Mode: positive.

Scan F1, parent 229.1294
Big peaks:
70.066 [C4H8N+]	229.129 [C9H17N4O3+ (precursor)]
Mid-size peaks:
84.081 [C5H10N+]	100.076 [C5H10NO+]	128.070 [C6H10NO2+]	170.081	170.092 [C7H12N3O2+]	212.102 [C9H14N3O3+]
Small peaks:
82.066 [C5H8N+]	112.087 [C5H10N3+]	127.086 [C6H11N2O+]	158.092 [C6H12N3O2+]	169.097 [C8H13N2O2+]	184.108 [C8H14N3O2+]
Call: C9H17N4O3+; most likely C9H16N4O3 as [M+H]+. No structure assigned. Likely class: Carboxylic acids and derivatives. Elutes at 104 s.

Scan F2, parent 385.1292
Big peaks:
134.027 [C4H8NO2S+ from *SCCC(N)C(=O)O]	136.062 [C5H6N5+ protonated adenine]
Mid-size peaks:
88.022 [C3H6NS+]
Small peaks:
250.074 [C9H16NO5S+ from *C1OC(CSCCC(N)C(=O)O)C(O)C1O]
Call: [M+H]+, C14H20N6O5S, c1(N)ncnc2c1ncn2C1OC(CSCCC(N)C(=O)O)C(O)C1O, S-adenosylhomocysteine [level 2]. Elutes at 111 s.

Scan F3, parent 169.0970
Big peaks:
169.097 [C8H13N2O2+ (precursor)]
Mid-size peaks:
70.066 [C4H8N+]	152.071 [C8H10NO2+]
Small peaks:
82.066 [C5H8N+]	96.045 [C5H6NO+]	99.056 [C4H7N2O+]	108.081 [C7H10N+]	109.076 [C6H9N2+]	114.055 [C5H8NO2+]	123.092 [C7H11N2+]	126.055 [C6H8NO2+]	134.060 [C8H8NO+]	151.086 [C8H11N2O+]	152.034
Call: C8H13N2O2+; most likely C8H12N2O2 as [M+H]+. No structure assigned. Elutes at 109 s.

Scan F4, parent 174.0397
Big peaks:
128.034 [C5H6NO3+]	174.040 [C6H8NO5+ (precursor)]
Mid-size peaks:
74.024 [C2H4NO2+]	102.055 [C4H8NO2+]
Small peaks:
70.029 [C3H4NO+]	72.045 [C3H6NO+]	82.029 [C4H4NO+]	84.045 [C4H6NO+]	85.029 [C4H5O2+]	100.040 [C4H6NO2+]	110.024 [C5H4NO2+]	128.107	131.034 [C5H7O4+]
Call: Composition C6H8NO5+; not identified further. Likely class: Carboxylic acids and derivatives. Elutes at 110 s.

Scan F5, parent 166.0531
Big peaks:
166.053 [C5H12NO3S+ (precursor)]
Mid-size peaks:
123.011 [C3H7O3S+]
Small peaks:
70.066 [C4H8N+]	74.024 [C2H4NO2+]	84.081 [C5H10N+]	120.081	122.027 [C3H8NO2S+]	141.022	148.042 [C5H10NO2S+]	148.076
Call: Best ion formula, uncertain: C5H12NO3S+. Elutes at 74 s.

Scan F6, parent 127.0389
Big peaks:
81.034 [C5H5O+]	109.029 [C6H5O2+]	127.039 [C6H7O3+ (precursor)]
Small peaks:
71.050 [C4H7O+]	83.050	85.029 [C4H5O2+]	85.052	99.045 [C5H7O2+]
Call: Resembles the [M+H]+ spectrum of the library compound (Cc1cc(O)c(C)o1, m/z 113.0597); the precursor differs by +O -H2. Formula C6H6O3, [M+H]+. Most simply CH2 oxidized to a carbonyl, position undetermined. The scaffold is a hypothesis. Elutes at 74 s.

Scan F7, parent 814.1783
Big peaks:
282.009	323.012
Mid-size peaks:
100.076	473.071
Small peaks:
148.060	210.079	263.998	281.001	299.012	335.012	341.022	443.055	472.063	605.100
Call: Unassigned. Elutes at 87 s.

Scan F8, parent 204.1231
Big peaks:
71.050 [C4H7O+]	90.056 [C3H8NO2+]	146.081 [C6H12NO3+]
Mid-size peaks:
70.066 [C4H8N+]	84.045 [C4H6NO+]	99.045 [C5H7O2+]	100.076 [C5H10NO+]	128.071 [C6H10NO2+]	142.086 [C7H12NO2+]	160.097 [C7H14NO3+]	170.081 [C8H12NO3+]	178.086	188.092 [C8H14NO4+]
Small peaks:
124.076 [C7H10NO+]
Call: Composition C9H18NO4+; not identified further. Elutes at 94 s.

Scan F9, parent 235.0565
Big peaks:
235.057 [C6H13KN4NaO2+ (precursor)]
Mid-size peaks:
74.061 [C3H8NO+]	84.081 [C5H10N+]	148.060
Small peaks:
70.066 [C4H8N+]	84.045 [C4H6NO+]	102.056 [C4H8NO2+]	110.072 [C5H8N3+]	130.050	144.066	172.097	191.041	217.082	218.104
Call: Composition C6H13KN4NaO2+; not identified further. Another ion of the same compound would help confirm this. Elutes at 66 s.

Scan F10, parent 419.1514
Big peaks:
210.080 [C7H16NO4S+]	212.074 [C10H14NO2S+]
Small peaks:
88.076 [C4H10NO+]	211.083
Call: Composition C14H31N2O8S2+; not identified further. Likely class: Oxazinanes. Elutes at 75 s.

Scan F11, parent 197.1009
Big peaks:
137.069 [C5H10N2NaO+]	138.053 [C5H9NNaO2+]	179.091 [C6H12N4NaO+]
Mid-size peaks:
162.064	180.075 [C6H11N3NaO2+]
Small peaks:
72.082	84.081	109.076	121.076	126.067	135.053 [C5H8N2NaO+]	137.107	168.063	197.102 [C6H14N4NaO2+ (precursor)]
Call: [M+Na]+, C6H14N4O2, N=C(N)NCCCC(N)C(=O)O, Arginine [level 2]. Compound class: Organic acids and derivatives / Carboxylic acids and derivatives. Elutes at 67 s.

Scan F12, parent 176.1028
Big peaks:
70.066 [C4H8N+]	113.071 [C5H9N2O+]	159.076 [C6H11N2O3+]
Mid-size peaks:
114.055 [C5H8NO2+]	115.087 [C5H11N2O+]	116.071 [C5H10NO2+ from *CCCC(N)C(=O)O]
Small peaks:
71.069	87.045	98.061	117.055	117.074	118.086	130.098 [C5H12N3O+]	176.103 [C6H14N3O3+ (precursor)]
Call: Putatively Citrulline (C6H13N3O3, [M+H]+): NC(=O)NCCCC(N)C(=O)O. Compound class: Organic acids and derivatives > Carboxylic acids and derivatives. Elutes at 70 s.

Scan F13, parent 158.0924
Big peaks:
158.092 [C6H12N3O2+ (precursor)]
Mid-size peaks:
70.066 [C4H8N+]	98.072 [C4H8N3+]	112.087 [C5H10N3+]
Small peaks:
84.081 [C5H10N+]	86.061 [C4H8NO+]	98.061 [C5H8NO+]	100.076	110.072 [C5H8N3+]	113.071 [C5H9N2O+]	115.087 [C5H11N2O+]	116.071 [C5H10NO2+]	140.107	141.066 [C6H9N2O2+]
Call: Composition C6H12N3O2+; not identified further. Elutes at 66 s.

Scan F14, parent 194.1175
Big peaks:
135.044 [C8H7O2+]	194.118 [C11H16NO2+ (precursor)]
Small peaks:
107.050 [C7H7O+]
Call: Composition C11H16NO2+; not identified further. Elutes at 43 s.

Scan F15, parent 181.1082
Big peaks:
139.098 [C6H11N4+]	181.108 [C8H13N4O+ (precursor)]
Mid-size peaks:
97.077 [C5H9N2+]
Small peaks:
98.072 [C4H8N3+]	110.072 [C5H8N3+]	121.076 [C7H9N2+]	126.090	163.098 [C8H11N4+]
Call: Composition C8H13N4O+; not identified further. Elutes at 73 s.

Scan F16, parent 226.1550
Big peaks:
209.129 [C11H17N2O2+]	226.155 [C11H20N3O2+ (precursor)]
Mid-size peaks:
125.071 [C6H9N2O+]
Small peaks:
70.066 [C4H8N+]	84.081 [C5H10N+]	96.045 [C5H6NO+]	100.076 [C5H10NO+]	110.072 [C5H8N3+]	154.074	181.134 [C10H17N2O+]
Call: C11H20N3O2+; most likely C11H19N3O2 as [M+H]+. No structure assigned. Likely class: Carboxylic acids and derivatives. Elutes at 112 s.
Chance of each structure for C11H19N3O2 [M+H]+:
  NCCCCC1NC(=O)C2CCCN2C1=O, p=30%
  other, p=70%

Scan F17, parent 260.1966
Big peaks:
84.081 [C5H10N+]
Mid-size peaks:
129.102 [C6H13N2O+]	260.197 [C12H26N3O3+ (precursor)]
Small peaks:
86.097 [C5H12N+]	130.086 [C6H12NO2+]	147.113 [C6H15N2O2+]	243.170 [C12H23N2O3+]
Call: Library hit: H-Lys-Leu-OH; C12H25N3O3; [M+H]+; CC(C)CC(NC(=O)C(N)CCCCN)C(=O)O. No standard was run, so an isomer is possible. Elutes at 82 s.

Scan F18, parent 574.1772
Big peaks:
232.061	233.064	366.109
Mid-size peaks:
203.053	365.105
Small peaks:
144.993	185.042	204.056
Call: No annotation. Elutes at 85 s.

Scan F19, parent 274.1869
Big peaks:
70.066 [C4H8N+]	274.187 [C11H24N5O3+ (precursor)]
Mid-size peaks:
175.119 [C6H15N4O2+]	257.161 [C11H21N4O3+]
Small peaks:
72.081 [C4H10N+]	112.087 [C5H10N3+]	115.087 [C5H11N2O+]	116.071 [C5H10NO2+]	142.097 [C6H12N3O+]	157.109 [C6H13N4O+]	158.092 [C6H12N3O2+]	214.155 [C10H20N3O2+]	215.139 [C10H19N2O3+]
Call: C11H24N5O3+; most likely C11H23N5O3 as [M+H]+. No structure assigned. Elutes at 68 s.
Chance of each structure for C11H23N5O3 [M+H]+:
  Arg-Val, CC(C)C(NC(=O)C(N)CCCNC(=N)N)C(=O)O, p=20%
  other, p=80%

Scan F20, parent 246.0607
Big peaks:
174.040 [C6H8NO5+]
Mid-size peaks:
73.029 [C3H5O2+]	128.034 [C5H6NO3+]
Small peaks:
72.081	74.024 [C2H4NO2+]	84.081 [C5H10N+]	85.029 [C4H5O2+]	86.097	95.013 [C5H3O2+]	100.040 [C4H6NO2+]	102.055 [C4H8NO2+]	185.964	228.050 [C9H10NO6+]	246.061 [C9H12NO7+ (precursor)]
Call: Composition C9H12NO7+; not identified further. Elutes at 108 s.

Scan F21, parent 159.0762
Big peaks:
98.061 [C5H8NO+]
Mid-size peaks:
70.066 [C4H8N+]	101.060 [C5H9O2+]	102.064	113.071 [C5H9N2O+]	144.066
Small peaks:
83.061 [C4H7N2+]	86.061 [C4H8NO+]	90.056 [C3H8NO2+]	102.056 [C4H8NO2+]	115.076	115.087 [C5H11N2O+]	116.071 [C5H10NO2+]	125.079
Call: Composition C6H11N2O3+; not identified further. Elutes at 68 s.

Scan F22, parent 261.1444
Big peaks:
86.097 [C5H12N+]
Mid-size peaks:
148.060 [C5H10NO4+]
Small peaks:
261.144 [C11H21N2O5+ (precursor)]
Call: Composition C11H21N2O5+; not identified further. Likely class: Carboxylic acids and derivatives. Elutes at 109 s.

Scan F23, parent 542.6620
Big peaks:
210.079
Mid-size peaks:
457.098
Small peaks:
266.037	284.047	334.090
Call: Unassigned. Elutes at 81 s.

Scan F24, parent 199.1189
Big peaks:
139.098 [C6H11N4+]	181.108 [C8H13N4O+]
Small peaks:
97.077 [C5H9N2+]	98.061 [C5H8NO+]	110.072 [C5H8N3+]	163.098 [C8H11N4+]
Call: C8H15N4O2+; most likely C8H14N4O2 as [M+H]+. No structure assigned. Elutes at 73 s.

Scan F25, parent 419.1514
Big peaks:
210.080 [C7H16NO4S+]	212.074 [C10H14NO2S+]
Small peaks:
70.066 [C4H8N+]	79.022 [C2H7OS+]	88.077 [C4H10NO+]	195.113 [C10H15N2O2+]	211.083	212.140
Call: Composition C14H31N2O8S2+; not identified further. Elutes at 100 s.

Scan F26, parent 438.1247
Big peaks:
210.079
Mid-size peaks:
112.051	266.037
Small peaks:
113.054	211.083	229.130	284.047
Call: Unknown. Elutes at 82 s.

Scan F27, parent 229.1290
Big peaks:
229.130 [C9H17N4O3+ (precursor)]
Mid-size peaks:
70.066 [C4H8N+]	84.081 [C5H10N+]	128.071 [C6H10NO2+]	170.081 [C8H12NO3+]	212.103 [C9H14N3O3+]
Small peaks:
82.066 [C5H8N+]	100.076 [C5H10NO+]	112.087 [C5H10N3+]	127.087 [C6H11N2O+]	142.086 [C7H12NO2+]	158.092 [C6H12N3O2+]	170.093 [C7H12N3O2+]	184.108 [C8H14N3O2+]
Call: C9H17N4O3+; most likely C9H16N4O3 as [M+H]+. No structure assigned. Likely class: Carboxylic acids and derivatives. Elutes at 78 s.

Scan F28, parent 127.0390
Big peaks:
127.039 [C6H7O3+ (precursor)]
Mid-size peaks:
81.034 [C5H5O+]	109.029 [C6H5O2+]
Small peaks:
71.050 [C4H7O+]	81.070	83.050 [C5H7O+]	84.961	85.946	99.045 [C5H7O2+]	103.956	118.943	121.967
Call: Composition C6H7O3+; not identified further. Elutes at 36 s.

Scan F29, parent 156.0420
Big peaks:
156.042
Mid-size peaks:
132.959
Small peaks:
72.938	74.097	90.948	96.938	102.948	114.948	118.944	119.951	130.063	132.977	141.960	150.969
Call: Unknown. Elutes at 44 s.

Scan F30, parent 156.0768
Big peaks:
110.072 [C5H8N3+ histidine immonium]
Small peaks:
72.081	74.097	83.061 [C4H7N2+ from *Cc1cnc[nH]1]	85.077	93.045 [C5H5N2+]	95.061 [C5H7N2+]	139.019	156.077 [C6H10N3O2+ (precursor)]
Call: Putatively histidine (C6H9N3O2, [M+H]+): NC(Cc1cnc[nH]1)C(=O)O. Belongs to Organic acids and derivatives > Carboxylic acids and derivatives. Elutes at 67 s.

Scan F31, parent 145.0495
Big peaks:
85.029 [C4H5O2+]
Mid-size peaks:
97.029 [C5H5O2+]	99.045 [C5H7O2+]	127.039 [C6H7O3+]	145.050 [C6H9O4+ (precursor)]
Small peaks:
71.050 [C4H7O+]	79.022	81.034 [C5H5O+]	83.013 [C4H3O2+]	87.008 [C3H3O3+]	109.029 [C6H5O2+]	114.986	123.992	134.920
Call: Composition C6H9O4+; not identified further. Elutes at 87 s.

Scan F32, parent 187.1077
Big peaks:
70.066 [C4H8N+]	128.071 [C6H10NO2+]
Mid-size peaks:
82.066 [C5H8N+]	84.081 [C5H10N+]	100.076 [C5H10NO+]	114.055 [C5H8NO2+]	116.071 [C5H10NO2+]	127.087 [C6H11N2O+]	141.102 [C7H13N2O+]	145.097 [C6H13N2O2+]	170.081 [C8H12NO3+]	187.108 [C8H15N2O3+ (precursor)]
Small peaks:
99.092 [C5H11N2+]	114.092 [C6H12NO+]
Call: Composition C8H15N2O3+; not identified further. Likely class: Carboxylic acids and derivatives. Elutes at 70 s.

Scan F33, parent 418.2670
Big peaks:
84.081 [C5H10N+]	129.102 [C6H13N2O+]	418.266 [C18H36N5O6+ (precursor)]
Mid-size peaks:
86.097 [C5H12N+]
Small peaks:
70.066 [C4H8N+]	72.081 [C4H10N+]	74.061 [C3H8NO+]	101.108 [C5H13N2+]	110.072 [C5H8N3+]	156.077 [C6H10N3O2+]	177.087 [C6H13N2O4+]	197.165 [C11H21N2O+]	242.186 [C12H24N3O2+]	400.256 [C18H34N5O5+]
Call: C18H36N5O6+; most likely C18H35N5O6 as [M+H]+. No structure assigned. Likely class: Polypeptides. Elutes at 106 s.

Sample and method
This injection: run type: blank
Project: Streptomyces clavuligerus Lab
Repository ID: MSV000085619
